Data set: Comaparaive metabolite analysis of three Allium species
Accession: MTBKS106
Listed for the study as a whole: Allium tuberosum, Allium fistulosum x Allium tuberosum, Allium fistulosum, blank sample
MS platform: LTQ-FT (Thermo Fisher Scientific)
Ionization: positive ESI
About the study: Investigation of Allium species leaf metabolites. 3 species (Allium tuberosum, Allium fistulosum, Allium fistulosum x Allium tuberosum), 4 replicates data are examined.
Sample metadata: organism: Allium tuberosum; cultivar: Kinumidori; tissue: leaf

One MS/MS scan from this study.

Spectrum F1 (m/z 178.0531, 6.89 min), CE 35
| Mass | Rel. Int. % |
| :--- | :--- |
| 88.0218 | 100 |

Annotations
F1 (178.0531): Ion formula C6H12NO3S+; adduct and structure open.
